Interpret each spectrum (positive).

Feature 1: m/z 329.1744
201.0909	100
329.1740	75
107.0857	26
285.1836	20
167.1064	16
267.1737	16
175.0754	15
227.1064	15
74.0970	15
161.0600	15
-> Composition C20H25O4+; not identified further. Elutes at 4.8 min.
Assigned peaks: 107.0857 C8H11+ | 161.0600 C10H9O2+ | 167.1064 C10H15O2+ | 175.0754 C11H11O2+ | 201.0909 C13H13O2+ | 227.1064 C15H15O2+ | 267.1737 C19H23O+ (CH2O3 lost) | 329.1740 C20H25O4+ (precursor)

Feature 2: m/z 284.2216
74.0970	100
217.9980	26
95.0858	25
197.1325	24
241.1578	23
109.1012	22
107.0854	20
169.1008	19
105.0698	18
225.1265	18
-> Composition C16H30NO3+; not identified further. Elutes at 4.5 min.
Assigned peaks: 95.0858 C7H11+ | 105.0698 C8H9+ | 107.0854 C8H11+ | 109.1012 C8H13+

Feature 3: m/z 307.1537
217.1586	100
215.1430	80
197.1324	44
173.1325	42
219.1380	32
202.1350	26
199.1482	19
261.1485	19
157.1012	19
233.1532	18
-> C17H23O5+; most likely C17H22O5 as [M+H]+. No structure assigned. Elutes at 4.6 min.
Candidates for C17H22O5 [M+H]+, with the chance of each: Tenulin, CC1CC2OC(=O)C3(C)C2C(OC3(C)O)C2(C)C(=O)C=CC12: 24% | CC1CCC23C4C(=O)OC2(C1)OC1OC(=O)C4C1(C)C3(C)C: 8% | CC12C(=O)OC3CC4C(=O)CCCC4C4(CCC1(O)OC4)C32: 5% | not listed: 63%
Assigned peaks: 157.1012 C12H13+ | 197.1324 C15H17+ | 199.1482 C15H19+ | 202.1350 C14H18O+• | 215.1430 C15H19O+ (C2H4O4 lost) | 217.1586 C15H21O+ (C2H2O4 lost) | 219.1380 C14H19O2+ (C3H4O3 lost) | 233.1532 C15H21O2+ (C2H2O3 lost) | 261.1485 C16H21O3+ (CH2O2 lost)

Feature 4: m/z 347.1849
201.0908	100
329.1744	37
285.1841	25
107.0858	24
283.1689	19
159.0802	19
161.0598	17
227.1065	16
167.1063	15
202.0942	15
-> Composition C20H27O5+; not identified further. Elutes at 4.8 min.
Assigned peaks: 107.0858 C8H11+ | 159.0802 C11H11O+ | 161.0598 C10H9O2+ | 167.1063 C10H15O2+ | 201.0908 C13H13O2+ | 227.1065 C15H15O2+ | 283.1689 C19H23O2+ (CH2O2 + H2O lost) | 285.1841 C19H25O2+ (CH2O3 lost) | 329.1744 C20H25O4+ (H2O lost)

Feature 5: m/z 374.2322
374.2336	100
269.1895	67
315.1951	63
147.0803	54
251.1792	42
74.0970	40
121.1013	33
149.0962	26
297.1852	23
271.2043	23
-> Composition C22H32NO4+; not identified further. Elutes at 4.5 min.
Assigned peaks: 74.0970 C4H12N+ | 147.0803 C10H11O+ | 251.1792 C19H23+ | 269.1895 C19H25O+ | 297.1852 C20H25O2+ (C2H7NO2 lost) | 315.1951 C20H27O3+ (C2H5NO lost) | 374.2336 C22H32NO4+ (precursor)

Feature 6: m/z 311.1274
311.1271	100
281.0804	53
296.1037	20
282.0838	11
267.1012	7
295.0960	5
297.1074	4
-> C19H19O4+; most likely C19H18O4 as [M+H]+. No structure assigned. Elutes at 4.7 min.
Assigned peaks: 267.1012 C17H15O3+ (C2H4O lost) | 281.0804 C17H13O4+ (C2H6 lost) | 295.0960 C18H15O4+ (CH4 lost) | 296.1037 C18H16O4+• | 311.1271 C19H19O4+ (precursor)

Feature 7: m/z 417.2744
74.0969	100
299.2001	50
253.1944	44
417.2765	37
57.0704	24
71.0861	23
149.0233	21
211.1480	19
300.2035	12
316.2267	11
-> Composition C24H37N2O4+; not identified further. This ion alone may not settle the call. Elutes at 4.5 min.
Assigned peaks: 57.0704 C4H9+ | 71.0861 C5H11+ | 74.0969 C4H12N+ | 149.0233 C8H5O3+ | 211.1480 C16H19+ | 253.1944 C19H25+ | 299.2001 C20H27O2+ | 316.2267 C20H30NO2+ | 417.2765 C24H37N2O4+ (precursor)

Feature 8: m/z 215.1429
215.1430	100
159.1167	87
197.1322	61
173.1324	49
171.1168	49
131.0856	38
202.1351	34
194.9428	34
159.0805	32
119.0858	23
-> Composition C15H19O+; not identified further. Elutes at 4.5 min.
Assigned peaks: 119.0858 C9H11+ (C6H8O lost) | 159.0805 C11H11O+ (C4H8 lost) | 197.1322 C15H17+ (H2O lost) | 202.1351 C14H18O+• | 215.1430 C15H19O+ (precursor)

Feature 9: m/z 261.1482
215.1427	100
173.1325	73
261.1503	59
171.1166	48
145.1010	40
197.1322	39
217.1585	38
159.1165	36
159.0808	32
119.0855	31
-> Not annotated. Elutes at 4.5 min.

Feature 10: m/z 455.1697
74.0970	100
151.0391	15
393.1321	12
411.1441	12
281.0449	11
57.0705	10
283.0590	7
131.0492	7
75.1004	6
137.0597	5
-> Not annotated. Elutes at 4.6 min.

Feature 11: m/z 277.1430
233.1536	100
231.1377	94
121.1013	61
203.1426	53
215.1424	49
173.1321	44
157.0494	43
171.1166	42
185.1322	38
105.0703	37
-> Composition C16H21O4+; not identified further. Elutes at 4.5 min.
Assigned peaks: 105.0703 C8H9+ | 157.0494 C7H9O4+ | 185.1322 C14H17+ (C2H4O4 lost) | 203.1426 C14H19O+ (C2H2O3 lost) | 215.1424 C15H19O+ (CH2O3 lost) | 231.1377 C15H19O2+ (CH2O2 lost) | 233.1536 C15H21O2+ (CO2 lost)

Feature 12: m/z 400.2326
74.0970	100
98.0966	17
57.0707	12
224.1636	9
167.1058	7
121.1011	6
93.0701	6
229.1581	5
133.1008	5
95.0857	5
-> Composition C20H34NO7+; not identified further. Elutes at 4.5 min.
Assigned peaks: 57.0707 C4H9+ | 93.0701 C7H9+ | 95.0857 C7H11+ | 167.1058 C10H15O2+

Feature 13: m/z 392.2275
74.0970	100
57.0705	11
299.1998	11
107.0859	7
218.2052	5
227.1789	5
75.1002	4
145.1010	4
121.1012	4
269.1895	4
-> Not annotated. Elutes at 4.7 min.

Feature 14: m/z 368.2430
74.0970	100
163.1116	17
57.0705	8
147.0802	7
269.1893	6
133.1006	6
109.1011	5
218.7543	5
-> Composition C20H34NO5+; not identified further. Elutes at 4.6 min.
Assigned peaks: 57.0705 C4H9+ | 109.1011 C8H13+ | 147.0802 C10H11O+ | 163.1116 C11H15O+ | 269.1893 C19H25O+ (CH9NO4 lost)

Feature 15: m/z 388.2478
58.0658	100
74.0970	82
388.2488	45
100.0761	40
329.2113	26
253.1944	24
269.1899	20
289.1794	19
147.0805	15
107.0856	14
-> Composition C23H34NO4+; not identified further. This ion alone may not settle the call. Elutes at 4.7 min.
Assigned peaks: 58.0658 C3H8N+ | 74.0970 C4H12N+ | 100.0761 C5H10NO+ | 107.0856 C8H11+ | 147.0805 C10H11O+ | 253.1944 C19H25+ | 269.1899 C19H25O+ | 289.1794 C18H25O3+ (C5H9NO lost) | 329.2113 C21H29O3+ (C2H5NO lost) | 388.2488 C23H34NO4+ (precursor)

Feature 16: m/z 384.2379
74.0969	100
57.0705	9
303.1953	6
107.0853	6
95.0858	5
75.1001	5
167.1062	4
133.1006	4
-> Composition C20H34NO6+; not identified further. Elutes at 4.7 min.
Assigned peaks: 57.0705 C4H9+ | 95.0858 C7H11+ | 107.0853 C8H11+ | 167.1062 C10H15O2+ | 303.1953 C19H27O3+ (CH7NO3 lost)

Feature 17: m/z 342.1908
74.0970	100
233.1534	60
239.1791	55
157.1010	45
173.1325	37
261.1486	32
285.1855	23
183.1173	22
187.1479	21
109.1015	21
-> Composition C17H28NO6+; not identified further. Elutes at 4.8 min.
Assigned peaks: 109.1015 C8H13+ | 157.1010 C12H13+ | 183.1173 C14H15+ | 187.1479 C14H19+ | 233.1534 C15H21O2+ | 261.1486 C16H21O3+ (CH7NO3 lost)

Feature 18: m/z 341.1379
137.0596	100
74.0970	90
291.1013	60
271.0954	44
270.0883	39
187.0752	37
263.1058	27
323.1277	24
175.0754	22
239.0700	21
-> Composition C20H21O5+; not identified further. Elutes at 4.6 min.
Assigned peaks: 137.0596 C8H9O2+ | 175.0754 C11H11O2+ | 187.0752 C12H11O2+ | 239.0700 C15H11O3+ | 270.0883 C16H14O4+• | 291.1013 C19H15O3+ (CH6O2 lost) | 323.1277 C20H19O4+ (H2O lost)

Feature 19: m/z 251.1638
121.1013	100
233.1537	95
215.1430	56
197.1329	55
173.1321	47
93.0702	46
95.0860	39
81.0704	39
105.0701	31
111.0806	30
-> C15H23O3+; most likely C15H22O3 as [M+H]+. No structure assigned. Elutes at 4.5 min.
Assigned peaks: 81.0704 C6H9+ | 93.0702 C7H9+ | 95.0860 C7H11+ | 105.0701 C8H9+ | 111.0806 C7H11O+ | 197.1329 C15H17+ (3 H2O lost) | 215.1430 C15H19O+ (2 H2O lost) | 233.1537 C15H21O2+ (H2O lost)

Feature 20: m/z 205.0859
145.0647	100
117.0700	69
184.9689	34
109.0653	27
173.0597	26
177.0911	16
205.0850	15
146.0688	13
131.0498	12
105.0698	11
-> Composition C12H13O3+; not identified further. Elutes at 4.7 min.
Assigned peaks: 105.0698 C8H9+ | 109.0653 C7H9O+ (C5H4O2 lost) | 117.0700 C9H9+ (C3H4O3 lost) | 131.0498 C9H7O+ (C3H6O2 lost) | 145.0647 C10H9O+ (C2H4O2 lost) | 173.0597 C11H9O2+ (CH4O lost) | 177.0911 C11H13O2+ (CO lost) | 205.0850 C12H13O3+ (precursor)

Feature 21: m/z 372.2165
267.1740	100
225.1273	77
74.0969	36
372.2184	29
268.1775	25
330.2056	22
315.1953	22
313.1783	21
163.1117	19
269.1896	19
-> Composition C22H30NO4+; not identified further. Elutes at 4.5 min.
Assigned peaks: 74.0969 C4H12N+ | 163.1117 C11H15O+ | 225.1273 C16H17O+ | 267.1740 C19H23O+ | 269.1896 C19H25O+ | 315.1953 C20H27O3+ (C2H3NO lost) | 330.2056 C20H28NO3+ (C2H2O lost) | 372.2184 C22H30NO4+ (precursor)

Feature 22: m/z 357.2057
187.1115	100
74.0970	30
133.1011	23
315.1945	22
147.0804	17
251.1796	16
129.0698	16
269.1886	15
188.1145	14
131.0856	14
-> Composition C22H29O4+; not identified further. Elutes at 4.8 min.
Assigned peaks: 129.0698 C10H9+ | 147.0804 C10H11O+ | 187.1115 C13H15O+ | 251.1796 C19H23+

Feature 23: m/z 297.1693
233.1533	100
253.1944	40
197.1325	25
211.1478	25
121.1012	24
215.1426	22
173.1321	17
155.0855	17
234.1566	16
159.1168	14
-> C16H25O5+; most likely C16H24O5 as [M+H]+. No structure assigned. Elutes at 4.5 min.
Assigned peaks: 155.0855 C12H11+ | 197.1325 C15H17+ | 215.1426 C15H19O+ (CH6O4 lost) | 233.1533 C15H21O2+ (CH2O2 + H2O lost)

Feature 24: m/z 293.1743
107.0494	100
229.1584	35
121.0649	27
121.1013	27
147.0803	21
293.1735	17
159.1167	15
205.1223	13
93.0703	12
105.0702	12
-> C17H25O4+; most likely C17H24O4 as [M+H]+. No structure assigned. Elutes at 4.4 min.
Candidates for C17H24O4 [M+H]+, with the chance of each: CC1(C(=O)O)CCCC2(C)C1CCC1=CC(=O)CCC12O: 33% | Aquilarabietic acid K, CC1(C(=O)O)CCCC2(C)C3CCC(=O)CC3C(=O)CC12: 3% | not listed: 64%
Assigned peaks: 93.0703 C7H9+ | 105.0702 C8H9+ | 107.0494 C7H7O+ | 121.0649 C8H9O+ | 147.0803 C10H11O+ | 205.1223 C13H17O2+ (C4H8O2 lost) | 229.1584 C16H21O+ (CH2O2 + H2O lost) | 293.1735 C17H25O4+ (precursor)

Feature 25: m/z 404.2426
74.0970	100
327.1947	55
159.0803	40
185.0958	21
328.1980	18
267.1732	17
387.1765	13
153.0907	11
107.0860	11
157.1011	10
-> Composition C23H34NO5+; not identified further. Elutes at 4.5 min.
Assigned peaks: 107.0860 C8H11+ | 153.0907 C9H13O2+ | 157.1011 C12H13+ | 159.0803 C11H11O+ | 185.0958 C13H13O+ | 327.1947 C21H27O3+ (C2H7NO2 lost)

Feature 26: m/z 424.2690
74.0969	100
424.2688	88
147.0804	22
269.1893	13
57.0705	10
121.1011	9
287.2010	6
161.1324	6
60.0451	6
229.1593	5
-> Composition C23H38NO6+; not identified further. This ion alone may not settle the call. Elutes at 4.7 min.
Assigned peaks: 57.0705 C4H9+ | 60.0451 C2H6NO+ | 74.0969 C4H12N+ | 147.0804 C10H11O+ | 161.1324 C12H17+ | 229.1593 C16H21O+ | 287.2010 C19H27O2+ | 424.2688 C23H38NO6+ (precursor)

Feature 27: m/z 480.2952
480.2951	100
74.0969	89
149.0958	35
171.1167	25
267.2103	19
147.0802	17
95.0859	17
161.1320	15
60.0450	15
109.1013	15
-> Composition C26H42NO7+; not identified further. Elutes at 4.4 min.
Assigned peaks: 60.0450 C2H6NO+ | 74.0969 C4H12N+ | 95.0859 C7H11+ | 109.1013 C8H13+ | 147.0802 C10H11O+ | 161.1320 C12H17+ | 267.2103 C20H27+ | 480.2951 C26H42NO7+ (precursor)

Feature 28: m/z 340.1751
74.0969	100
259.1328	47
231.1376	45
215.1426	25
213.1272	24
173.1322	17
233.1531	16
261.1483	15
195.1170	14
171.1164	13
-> Composition C17H26NO6+; not identified further. Elutes at 4.5 min.
Assigned peaks: 195.1170 C15H15+ | 213.1272 C15H17O+ | 215.1426 C15H19O+ | 231.1376 C15H19O2+ | 233.1531 C15H21O2+ | 259.1328 C16H19O3+ (CH7NO3 lost) | 261.1483 C16H21O3+ (CH5NO3 lost)

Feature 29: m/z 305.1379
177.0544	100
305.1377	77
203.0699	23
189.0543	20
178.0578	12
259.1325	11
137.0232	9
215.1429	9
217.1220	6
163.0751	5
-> C17H21O5+; most likely C17H20O5 as [M+H]+. No structure assigned. Class: Prenol lipids. Elutes at 4.6 min.
Candidates for C17H20O5 [M+H]+, with the chance of each: CC1(C(=O)O)CCCC2(C)c3cc(O)c(O)cc3C(=O)CC12 (in silico): 9% | CC1(C(=O)O)CCCC2(C)c3ccc(O)c(O)c3C(=O)CC12 (in silico): 6% | not listed: 85%
Assigned peaks: 137.0232 C7H5O3+ | 163.0751 C10H11O2+ | 177.0544 C10H9O3+ | 189.0543 C11H9O3+ | 203.0699 C12H11O3+ | 215.1429 C15H19O+ (C2H2O4 lost) | 217.1220 C14H17O2+ (C3H4O3 lost) | 259.1325 C16H19O3+ (CH2O2 lost) | 305.1377 C17H21O5+ (precursor)

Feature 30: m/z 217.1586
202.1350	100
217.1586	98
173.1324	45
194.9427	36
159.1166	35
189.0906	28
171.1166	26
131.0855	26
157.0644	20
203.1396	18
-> Composition C15H21O+; not identified further. Elutes at 4.7 min.
Assigned peaks: 202.1350 C14H18O+• | 217.1586 C15H21O+ (precursor)

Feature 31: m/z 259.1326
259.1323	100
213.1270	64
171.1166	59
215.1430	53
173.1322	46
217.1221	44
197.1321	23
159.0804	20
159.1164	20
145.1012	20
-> Composition C16H19O3+; not identified further. Elutes at 4.5 min.
Assigned peaks: 159.0804 C11H11O+ | 197.1321 C15H17+ (CH2O3 lost) | 213.1270 C15H17O+ (CH2O2 lost) | 215.1430 C15H19O+ (CO2 lost) | 217.1221 C14H17O2+ (C2H2O lost) | 259.1323 C16H19O3+ (precursor)

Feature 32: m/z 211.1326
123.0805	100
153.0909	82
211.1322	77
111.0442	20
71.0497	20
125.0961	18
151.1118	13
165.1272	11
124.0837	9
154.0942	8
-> Composition C12H19O3+; not identified further. Elutes at 4.6 min.
Assigned peaks: 71.0497 C4H7O+ | 111.0442 C6H7O2+ | 123.0805 C8H11O+ (C4H8O2 lost) | 125.0961 C8H13O+ (C4H6O2 lost) | 151.1118 C10H15O+ (C2H4O2 lost) | 153.0909 C9H13O2+ (C3H6O lost) | 165.1272 C11H17O+ (CH2O2 lost) | 211.1322 C12H19O3+ (precursor)

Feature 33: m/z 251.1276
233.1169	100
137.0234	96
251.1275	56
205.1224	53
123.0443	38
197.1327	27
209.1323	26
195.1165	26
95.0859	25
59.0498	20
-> C14H19O4+; most likely C14H18O4 as [M+H]+. No structure assigned. Elutes at 4.8 min.
Assigned peaks: 59.0498 C3H7O+ | 95.0859 C7H11+ | 123.0443 C7H7O2+ | 137.0234 C7H5O3+ | 205.1224 C13H17O2+ (CH2O2 lost) | 233.1169 C14H17O3+ (H2O lost) | 251.1275 C14H19O4+ (precursor)

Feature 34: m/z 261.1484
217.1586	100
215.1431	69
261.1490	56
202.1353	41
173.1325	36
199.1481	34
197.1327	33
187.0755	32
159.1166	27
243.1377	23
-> Composition C16H21O3+; not identified further. Elutes at 4.6 min.
Assigned peaks: 187.0755 C12H11O2+ (C4H10O lost) | 197.1327 C15H17+ (CH2O2 + H2O lost) | 199.1481 C15H19+ (CH2O3 lost) | 202.1353 C14H18O+• | 215.1431 C15H19O+ (CH2O2 lost) | 217.1586 C15H21O+ (CO2 lost) | 243.1377 C16H19O2+ (H2O lost) | 261.1490 C16H21O3+ (precursor)

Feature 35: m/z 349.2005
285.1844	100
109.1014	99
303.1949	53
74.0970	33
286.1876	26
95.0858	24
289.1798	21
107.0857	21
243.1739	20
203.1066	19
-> C20H29O5+; most likely C20H28O5 as [M+H]+. No structure assigned. Elutes at 4.6 min.
Assigned peaks: 95.0858 C7H11+ | 107.0857 C8H11+ | 109.1014 C8H13+ | 203.1066 C13H15O2+ | 243.1739 C17H23O+ | 285.1844 C19H25O2+ (CH2O2 + H2O lost) | 289.1798 C18H25O3+ (C2H4O2 lost) | 303.1949 C19H27O3+ (CH2O2 lost)

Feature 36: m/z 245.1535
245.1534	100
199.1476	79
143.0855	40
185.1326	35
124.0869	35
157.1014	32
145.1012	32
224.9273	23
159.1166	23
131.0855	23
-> Composition C16H21O2+; not identified further. Elutes at 4.8 min.
Assigned peaks: 143.0855 C11H11+ | 157.1014 C12H13+ (C4H8O2 lost) | 185.1326 C14H17+ (C2H4O2 lost) | 199.1476 C15H19+ (CH2O2 lost) | 245.1534 C16H21O2+ (precursor)

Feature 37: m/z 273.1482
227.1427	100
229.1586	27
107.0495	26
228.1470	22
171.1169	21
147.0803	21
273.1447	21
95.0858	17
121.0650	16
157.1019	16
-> Composition C17H21O3+; not identified further. Elutes at 4.4 min.
Assigned peaks: 95.0858 C7H11+ | 107.0495 C7H7O+ | 121.0650 C8H9O+ | 147.0803 C10H11O+ | 157.1019 C12H13+ | 227.1427 C16H19O+ (CH2O2 lost) | 229.1586 C16H21O+ (CO2 lost)

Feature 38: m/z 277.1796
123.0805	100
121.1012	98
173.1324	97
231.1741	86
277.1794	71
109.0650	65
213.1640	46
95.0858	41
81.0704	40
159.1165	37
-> Composition C17H25O3+; not identified further. Elutes at 4.8 min.
Assigned peaks: 81.0704 C6H9+ | 95.0858 C7H11+ | 109.0650 C7H9O+ | 123.0805 C8H11O+ | 213.1640 C16H21+ (CH2O2 + H2O lost) | 231.1741 C16H23O+ (CH2O2 lost) | 277.1794 C17H25O3+ (precursor)

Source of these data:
Source given for the study: environmental samples
Acquired on: Q Exactive HF
Preparation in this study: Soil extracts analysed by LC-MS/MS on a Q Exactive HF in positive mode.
Method: positive mode LC-MS/MS, Q Exactive HF
Material: forest soil
Setting: forest
Project: Tuebingen Forest Soil Meta-Metabolome
MassIVE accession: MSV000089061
